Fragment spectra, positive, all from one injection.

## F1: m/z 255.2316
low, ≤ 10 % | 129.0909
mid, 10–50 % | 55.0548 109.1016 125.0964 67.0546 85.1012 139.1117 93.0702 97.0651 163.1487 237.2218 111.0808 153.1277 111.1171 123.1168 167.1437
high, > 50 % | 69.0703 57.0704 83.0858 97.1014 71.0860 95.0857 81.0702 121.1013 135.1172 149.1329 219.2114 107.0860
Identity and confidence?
The ion is C16H31O2+. Class: Fatty Acyls. Confidence 1.00. Elutes at 7.0 min.
Peak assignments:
- 55.0548 C4H7+
- 57.0704 C4H9+
- 67.0546 C5H7+
- 69.0703 C5H9+
- 71.0860 C5H11+
- 81.0702 C6H9+
- 83.0858 C6H11+
- 85.1012 C6H13+
- 93.0702 C7H9+
- 95.0857 C7H11+
- 97.0651 C6H9O+
- 97.1014 C7H13+
- 107.0860 C8H11+
- 109.1016 C8H13+
- 111.0808 C7H11O+
- 111.1171 C8H15+
- 121.1013 C9H13+
- 123.1168 C9H15+
- 125.0964 C8H13O+
- 129.0909 C7H13O2+
- 135.1172 C10H15+
- 139.1117 C9H15O+
- 153.1277 C10H17O+
- 167.1437 C11H19O+ (C5H12O lost)
- 219.2114 C16H27+ (2 H2O lost)
- 237.2218 C16H29O+ (H2O lost)

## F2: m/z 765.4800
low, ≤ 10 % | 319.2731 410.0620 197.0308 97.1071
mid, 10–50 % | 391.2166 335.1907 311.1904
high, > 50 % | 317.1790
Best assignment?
Not annotated. Elutes at 7.0 min.

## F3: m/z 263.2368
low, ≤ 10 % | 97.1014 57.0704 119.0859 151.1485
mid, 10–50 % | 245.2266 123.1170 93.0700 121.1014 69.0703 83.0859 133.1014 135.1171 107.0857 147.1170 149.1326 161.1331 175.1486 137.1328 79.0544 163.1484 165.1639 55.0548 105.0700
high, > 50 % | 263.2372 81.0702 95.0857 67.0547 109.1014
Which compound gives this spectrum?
The ion is C18H31O+. Class: Fatty Acyls. Confidence 1.00. Elutes at 7.1 min.
Peak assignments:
- 55.0548 C4H7+
- 57.0704 C4H9+
- 67.0547 C5H7+
- 69.0703 C5H9+
- 79.0544 C6H7+
- 81.0702 C6H9+
- 83.0859 C6H11+
- 93.0700 C7H9+
- 95.0857 C7H11+
- 97.1014 C7H13+
- 105.0700 C8H9+
- 107.0857 C8H11+
- 109.1014 C8H13+
- 119.0859 C9H11+
- 121.1014 C9H13+
- 123.1170 C9H15+
- 133.1014 C10H13+
- 135.1171 C10H15+
- 137.1328 C10H17+
- 147.1170 C11H15+
- 149.1326 C11H17+
- 151.1485 C11H19+
- 161.1331 C12H17+
- 163.1484 C12H19+
- 165.1639 C12H21+ (C6H10O lost)
- 175.1486 C13H19+ (C5H12O lost)
- 245.2266 C18H29+ (H2O lost)
- 263.2372 C18H31O+ precursor

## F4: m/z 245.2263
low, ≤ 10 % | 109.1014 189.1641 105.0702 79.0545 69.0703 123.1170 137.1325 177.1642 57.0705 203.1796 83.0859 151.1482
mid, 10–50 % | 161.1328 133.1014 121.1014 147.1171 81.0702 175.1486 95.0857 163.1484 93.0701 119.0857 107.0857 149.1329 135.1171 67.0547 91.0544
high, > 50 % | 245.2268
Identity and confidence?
The ion is C18H29+. Confidence 1.00. Elutes at 7.2 min.
Peak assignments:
- 57.0705 C4H9+
- 67.0547 C5H7+
- 69.0703 C5H9+
- 79.0545 C6H7+
- 81.0702 C6H9+
- 83.0859 C6H11+
- 91.0544 C7H7+
- 93.0701 C7H9+
- 95.0857 C7H11+
- 105.0702 C8H9+
- 107.0857 C8H11+
- 109.1014 C8H13+
- 119.0857 C9H11+
- 121.1014 C9H13+
- 123.1170 C9H15+
- 133.1014 C10H13+
- 135.1171 C10H15+
- 137.1325 C10H17+
- 147.1171 C11H15+ (C7H14 lost)
- 149.1329 C11H17+ (C7H12 lost)
- 151.1482 C11H19+ (C7H10 lost)
- 161.1328 C12H17+ (C6H12 lost)
- 163.1484 C12H19+ (C6H10 lost)
- 175.1486 C13H19+ (C5H10 lost)
- 177.1642 C13H21+ (C5H8 lost)
- 189.1641 C14H21+ (C4H8 lost)
- 203.1796 C15H23+ (C3H6 lost)
- 245.2268 C18H29+ precursor

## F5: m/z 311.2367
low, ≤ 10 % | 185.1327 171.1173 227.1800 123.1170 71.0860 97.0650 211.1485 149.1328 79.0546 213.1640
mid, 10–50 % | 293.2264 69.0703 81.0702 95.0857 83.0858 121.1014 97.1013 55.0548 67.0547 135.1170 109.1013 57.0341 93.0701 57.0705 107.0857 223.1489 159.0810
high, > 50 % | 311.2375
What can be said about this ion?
Ion formula probably C22H31O+. Confidence 0.75. Elutes at 7.2 min.
Peak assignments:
- 55.0548 C4H7+
- 57.0341 C3H5O+
- 57.0705 C4H9+
- 67.0547 C5H7+
- 69.0703 C5H9+
- 71.0860 C5H11+
- 79.0546 C6H7+
- 81.0702 C6H9+
- 83.0858 C6H11+
- 93.0701 C7H9+
- 95.0857 C7H11+
- 97.0650 C6H9O+
- 97.1013 C7H13+
- 107.0857 C8H11+
- 109.1013 C8H13+
- 121.1014 C9H13+
- 123.1170 C9H15+
- 135.1170 C10H15+
- 149.1328 C11H17+
- 159.0810 C11H11O+
- 171.1173 C13H15+
- 185.1327 C14H17+
- 211.1485 C16H19+
- 213.1640 C16H21+ (C6H10O lost)
- 223.1489 C17H19+ (C5H12O lost)
- 227.1800 C17H23+ (C5H8O lost)
- 293.2264 C22H29+ (H2O lost)
- 311.2375 C22H31O+ precursor

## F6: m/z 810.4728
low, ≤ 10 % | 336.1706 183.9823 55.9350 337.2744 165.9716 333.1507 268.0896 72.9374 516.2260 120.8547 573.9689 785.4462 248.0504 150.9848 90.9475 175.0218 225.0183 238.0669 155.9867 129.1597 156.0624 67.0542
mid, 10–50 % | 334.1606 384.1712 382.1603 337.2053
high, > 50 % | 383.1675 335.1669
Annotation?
No annotation. Elutes at 7.2 min.

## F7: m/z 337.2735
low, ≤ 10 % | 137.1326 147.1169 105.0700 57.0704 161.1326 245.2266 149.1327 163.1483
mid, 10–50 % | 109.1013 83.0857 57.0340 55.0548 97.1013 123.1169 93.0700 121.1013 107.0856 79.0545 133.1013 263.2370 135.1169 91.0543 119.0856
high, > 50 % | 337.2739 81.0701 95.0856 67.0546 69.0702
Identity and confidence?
The ion is C21H37O3+. Confidence 1.00. Elutes at 7.2 min.
Peak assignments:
- 55.0548 C4H7+
- 57.0340 C3H5O+
- 57.0704 C4H9+
- 67.0546 C5H7+
- 69.0702 C5H9+
- 79.0545 C6H7+
- 81.0701 C6H9+
- 83.0857 C6H11+
- 91.0543 C7H7+
- 93.0700 C7H9+
- 95.0856 C7H11+
- 97.1013 C7H13+
- 105.0700 C8H9+
- 107.0856 C8H11+
- 109.1013 C8H13+
- 119.0856 C9H11+
- 121.1013 C9H13+
- 123.1169 C9H15+
- 133.1013 C10H13+
- 135.1169 C10H15+
- 137.1326 C10H17+
- 147.1169 C11H15+
- 149.1327 C11H17+
- 161.1326 C12H17+
- 163.1483 C12H19+
- 245.2266 C18H29+ (C3H8O3 lost)
- 263.2370 C18H31O+ (C3H6O2 lost)
- 337.2739 C21H37O3+ precursor

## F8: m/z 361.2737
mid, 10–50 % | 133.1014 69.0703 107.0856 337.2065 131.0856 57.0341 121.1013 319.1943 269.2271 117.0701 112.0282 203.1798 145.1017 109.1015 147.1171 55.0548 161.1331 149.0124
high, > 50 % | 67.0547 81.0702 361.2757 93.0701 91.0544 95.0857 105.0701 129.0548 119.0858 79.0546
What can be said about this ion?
The ion is C23H37O3+. Confidence 1.00. Elutes at 7.2 min.
Peak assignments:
- 55.0548 C4H7+
- 57.0341 C3H5O+
- 67.0547 C5H7+
- 69.0703 C5H9+
- 79.0546 C6H7+
- 81.0702 C6H9+
- 91.0544 C7H7+
- 93.0701 C7H9+
- 95.0857 C7H11+
- 105.0701 C8H9+
- 107.0856 C8H11+
- 109.1015 C8H13+
- 117.0701 C9H9+
- 119.0858 C9H11+
- 121.1013 C9H13+
- 129.0548 C6H9O3+
- 131.0856 C10H11+
- 133.1014 C10H13+
- 145.1017 C11H13+
- 147.1171 C11H15+
- 161.1331 C12H17+
- 203.1798 C15H23+
- 269.2271 C20H29+ (C3H8O3 lost)
- 361.2757 C23H37O3+ precursor

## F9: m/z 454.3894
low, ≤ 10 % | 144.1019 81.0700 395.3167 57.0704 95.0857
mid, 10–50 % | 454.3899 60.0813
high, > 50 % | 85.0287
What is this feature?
Lipid: CAR 20:1 (C27H51NO4, [M+H]+). Elutes at 7.3 min.
Peak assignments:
- 60.0813 C3H10N+
- 85.0287 C4H5O2+
- 454.3899 C27H52NO4+ precursor

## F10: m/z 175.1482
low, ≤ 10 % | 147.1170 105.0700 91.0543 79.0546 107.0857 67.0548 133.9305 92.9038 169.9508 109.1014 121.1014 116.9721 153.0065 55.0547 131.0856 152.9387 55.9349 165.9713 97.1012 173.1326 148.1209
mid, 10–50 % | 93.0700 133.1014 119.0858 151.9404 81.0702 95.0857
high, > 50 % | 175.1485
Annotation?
The ion is C13H19+. Confidence 1.00. Elutes at 7.3 min.
Peak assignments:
- 55.0547 C4H7+
- 67.0548 C5H7+
- 79.0546 C6H7+ (C7H12 lost)
- 81.0702 C6H9+ (C7H10 lost)
- 91.0543 C7H7+ (C6H12 lost)
- 93.0700 C7H9+ (C6H10 lost)
- 95.0857 C7H11+ (C6H8 lost)
- 105.0700 C8H9+ (C5H10 lost)
- 107.0857 C8H11+ (C5H8 lost)
- 109.1014 C8H13+ (C5H6 lost)
- 119.0858 C9H11+ (C4H8 lost)
- 121.1014 C9H13+ (C4H6 lost)
- 131.0856 C10H11+ (C3H8 lost)
- 133.1014 C10H13+ (C3H6 lost)
- 147.1170 C11H15+ (C2H4 lost)
- 175.1485 C13H19+ precursor

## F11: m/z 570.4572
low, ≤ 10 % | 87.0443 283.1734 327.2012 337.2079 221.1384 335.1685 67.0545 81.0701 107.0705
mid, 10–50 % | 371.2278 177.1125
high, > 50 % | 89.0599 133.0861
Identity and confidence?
Likely formula C29H60O9 ([M+NH4]+, ion C29H64NO9+). Class: Organooxygen compounds. Confidence 0.96. Elutes at 7.3 min.
Peak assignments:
- 87.0443 C4H7O2+
- 89.0599 C4H9O2+
- 133.0861 C6H13O3+
- 177.1125 C8H17O4+
- 371.2278 C16H35O9+
Ranked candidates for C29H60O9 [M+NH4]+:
- CCCCCCCCCCCC(C)OCCOCCOCCOCCOCCOCCOCCOCCO: 26%
- CCCCCCCCCCCCCOCCOCCOCCOCCOCCOCCOCCOCCO: 14%
- CCCCCCCCCCC(CC)OCCOCCOCCOCCOCCOCCOCCOCCO (in silico): 4%
- CCCCCCC(CCCCCC)OCCOCCOCCOCCOCCOCCOCCOCCO (in silico): 3%
- none of these: 53%

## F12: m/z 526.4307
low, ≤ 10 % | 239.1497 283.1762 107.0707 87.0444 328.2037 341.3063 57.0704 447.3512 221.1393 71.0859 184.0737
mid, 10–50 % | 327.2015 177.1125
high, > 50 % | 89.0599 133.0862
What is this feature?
Likely formula C27H56O8 ([M+NH4]+, ion C27H60NO8+). Class: Organooxygen compounds. Confidence 0.99. Elutes at 7.3 min.
Peak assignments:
- 239.1497 C10H23O6+
- 327.2015 C14H31O8+
Ranked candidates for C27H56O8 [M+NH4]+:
- CCCCCCCCCCCCCOCCOCCOCCOCCOCCOCCOCCO: 19%
- CCCCCCCCCCCC(C)OCCOCCOCCOCCOCCOCCOCCO (in silico): 10%
- none of these: 71%

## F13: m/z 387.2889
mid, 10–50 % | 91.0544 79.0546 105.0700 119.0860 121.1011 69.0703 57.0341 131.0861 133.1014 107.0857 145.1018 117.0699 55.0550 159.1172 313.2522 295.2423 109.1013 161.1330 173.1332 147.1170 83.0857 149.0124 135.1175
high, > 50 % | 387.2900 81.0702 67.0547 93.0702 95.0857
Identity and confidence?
The ion is C25H39O3+. Confidence 1.00. Elutes at 7.4 min.
Peak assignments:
- 55.0550 C4H7+
- 57.0341 C3H5O+
- 67.0547 C5H7+
- 69.0703 C5H9+
- 79.0546 C6H7+
- 81.0702 C6H9+
- 83.0857 C6H11+
- 91.0544 C7H7+
- 93.0702 C7H9+
- 95.0857 C7H11+
- 105.0700 C8H9+
- 107.0857 C8H11+
- 109.1013 C8H13+
- 117.0699 C9H9+
- 119.0860 C9H11+
- 121.1011 C9H13+
- 131.0861 C10H11+
- 133.1014 C10H13+
- 135.1175 C10H15+
- 145.1018 C11H13+
- 147.1170 C11H15+
- 159.1172 C12H15+
- 161.1330 C12H17+
- 173.1332 C13H17+
- 295.2423 C22H31+ (C3H8O3 lost)
- 313.2522 C22H33O+ (C3H6O2 lost)
- 387.2900 C25H39O3+ precursor

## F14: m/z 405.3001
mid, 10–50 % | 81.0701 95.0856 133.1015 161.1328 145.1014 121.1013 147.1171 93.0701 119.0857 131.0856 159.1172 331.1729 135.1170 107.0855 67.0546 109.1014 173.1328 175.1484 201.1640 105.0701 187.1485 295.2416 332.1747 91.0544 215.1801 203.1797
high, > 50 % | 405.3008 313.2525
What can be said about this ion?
The ion is C25H41O4+. Class: Glycerolipids. Confidence 1.00. Elutes at 7.4 min.
Peak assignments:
- 67.0546 C5H7+
- 81.0701 C6H9+
- 91.0544 C7H7+
- 93.0701 C7H9+
- 95.0856 C7H11+
- 105.0701 C8H9+
- 107.0855 C8H11+
- 109.1014 C8H13+
- 119.0857 C9H11+
- 121.1013 C9H13+
- 131.0856 C10H11+
- 133.1015 C10H13+
- 135.1170 C10H15+
- 145.1014 C11H13+
- 147.1171 C11H15+
- 159.1172 C12H15+
- 161.1328 C12H17+
- 173.1328 C13H17+
- 175.1484 C13H19+
- 187.1485 C14H19+
- 201.1640 C15H21+
- 203.1797 C15H23+
- 215.1801 C16H23+
- 295.2416 C22H31+
- 313.2525 C22H33O+ (C3H8O3 lost)
- 405.3008 C25H41O4+ precursor

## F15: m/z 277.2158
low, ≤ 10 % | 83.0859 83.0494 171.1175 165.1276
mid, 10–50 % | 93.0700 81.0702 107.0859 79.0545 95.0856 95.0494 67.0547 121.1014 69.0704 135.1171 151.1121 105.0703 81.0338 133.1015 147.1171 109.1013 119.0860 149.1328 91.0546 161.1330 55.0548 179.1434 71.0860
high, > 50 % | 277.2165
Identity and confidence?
The ion is C18H29O2+. Confidence 1.00. Elutes at 7.5 min.
Peak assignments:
- 55.0548 C4H7+
- 67.0547 C5H7+
- 69.0704 C5H9+
- 71.0860 C5H11+
- 79.0545 C6H7+
- 81.0338 C5H5O+
- 81.0702 C6H9+
- 83.0494 C5H7O+
- 83.0859 C6H11+
- 91.0546 C7H7+
- 93.0700 C7H9+
- 95.0494 C6H7O+
- 95.0856 C7H11+
- 105.0703 C8H9+
- 107.0859 C8H11+
- 109.1013 C8H13+
- 119.0860 C9H11+
- 121.1014 C9H13+
- 133.1015 C10H13+
- 135.1171 C10H15+
- 147.1171 C11H15+
- 149.1328 C11H17+
- 151.1121 C10H15O+
- 161.1330 C12H17+
- 165.1276 C11H17O+
- 179.1434 C12H19O+ (C6H10O lost)
- 277.2165 C18H29O2+ precursor

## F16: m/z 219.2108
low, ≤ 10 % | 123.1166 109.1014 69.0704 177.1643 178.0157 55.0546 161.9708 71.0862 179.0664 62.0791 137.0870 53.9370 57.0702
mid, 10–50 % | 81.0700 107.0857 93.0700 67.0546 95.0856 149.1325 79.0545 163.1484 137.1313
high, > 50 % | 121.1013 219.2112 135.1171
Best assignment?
The ion is C16H27+. Confidence 1.00. Elutes at 7.5 min.
Peak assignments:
- 55.0546 C4H7+
- 67.0546 C5H7+
- 69.0704 C5H9+
- 79.0545 C6H7+
- 81.0700 C6H9+
- 93.0700 C7H9+
- 95.0856 C7H11+
- 107.0857 C8H11+
- 109.1014 C8H13+
- 121.1013 C9H13+ (C7H14 lost)
- 123.1166 C9H15+ (C7H12 lost)
- 135.1171 C10H15+ (C6H12 lost)
- 149.1325 C11H17+ (C5H10 lost)
- 163.1484 C12H19+ (C4H8 lost)
- 177.1643 C13H21+ (C3H6 lost)
- 219.2112 C16H27+ precursor

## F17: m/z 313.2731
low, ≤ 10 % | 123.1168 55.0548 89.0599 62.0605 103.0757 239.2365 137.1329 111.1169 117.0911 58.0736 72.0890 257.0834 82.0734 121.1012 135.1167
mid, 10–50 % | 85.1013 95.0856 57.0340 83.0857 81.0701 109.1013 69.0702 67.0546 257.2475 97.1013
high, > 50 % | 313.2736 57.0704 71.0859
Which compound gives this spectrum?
The ion is C19H37O3+. Confidence 1.00. Elutes at 7.5 min.
Peak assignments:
- 55.0548 C4H7+
- 57.0340 C3H5O+
- 57.0704 C4H9+
- 67.0546 C5H7+
- 69.0702 C5H9+
- 71.0859 C5H11+
- 81.0701 C6H9+
- 83.0857 C6H11+
- 85.1013 C6H13+
- 95.0856 C7H11+
- 97.1013 C7H13+
- 103.0757 C5H11O2+
- 109.1013 C8H13+
- 123.1168 C9H15+
- 137.1329 C10H17+
- 239.2365 C16H31O+ (C3H6O2 lost)
- 257.2475 C16H33O2+ (C3H4O lost)
- 313.2736 C19H37O3+ precursor

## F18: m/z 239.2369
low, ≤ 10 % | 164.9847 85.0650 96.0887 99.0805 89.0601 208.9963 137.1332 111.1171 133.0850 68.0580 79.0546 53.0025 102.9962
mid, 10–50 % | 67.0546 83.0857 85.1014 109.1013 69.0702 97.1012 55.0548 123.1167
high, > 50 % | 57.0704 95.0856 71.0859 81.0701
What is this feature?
The ion is C16H31O+. Confidence 1.00. Elutes at 7.5 min.
Peak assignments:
- 55.0548 C4H7+
- 57.0704 C4H9+
- 67.0546 C5H7+
- 69.0702 C5H9+
- 71.0859 C5H11+
- 81.0701 C6H9+
- 83.0857 C6H11+
- 85.0650 C5H9O+
- 85.1014 C6H13+
- 95.0856 C7H11+
- 97.1012 C7H13+
- 109.1013 C8H13+
- 123.1167 C9H15+

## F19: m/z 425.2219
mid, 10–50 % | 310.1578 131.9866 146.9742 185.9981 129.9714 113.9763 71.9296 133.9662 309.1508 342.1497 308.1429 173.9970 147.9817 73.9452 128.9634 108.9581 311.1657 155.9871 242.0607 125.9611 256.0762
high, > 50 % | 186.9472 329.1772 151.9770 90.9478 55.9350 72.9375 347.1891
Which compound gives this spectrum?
No confident match or formula. Elutes at 7.6 min.

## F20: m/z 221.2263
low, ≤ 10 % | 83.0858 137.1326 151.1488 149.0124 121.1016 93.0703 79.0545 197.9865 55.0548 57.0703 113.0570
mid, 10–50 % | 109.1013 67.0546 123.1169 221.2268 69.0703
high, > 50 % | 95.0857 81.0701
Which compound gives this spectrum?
The ion is C16H29+. Confidence 1.00. Elutes at 7.6 min.
Peak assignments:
- 67.0546 C5H7+
- 69.0703 C5H9+
- 81.0701 C6H9+
- 83.0858 C6H11+
- 93.0703 C7H9+
- 95.0857 C7H11+
- 109.1013 C8H13+
- 121.1016 C9H13+
- 123.1169 C9H15+ (C7H14 lost)
- 137.1326 C10H17+ (C6H12 lost)
- 151.1488 C11H19+ (C5H10 lost)
- 221.2268 C16H29+ precursor

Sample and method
Species: Mus musculus
Mass spectrometer: Q Exactive
Study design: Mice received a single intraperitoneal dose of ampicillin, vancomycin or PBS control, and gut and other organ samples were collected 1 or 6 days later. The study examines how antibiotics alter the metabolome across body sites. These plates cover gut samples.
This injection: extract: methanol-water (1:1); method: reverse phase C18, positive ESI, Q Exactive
Dataset: ABX 3D Mouse Plates 1-16
Keywords: 3DMouse
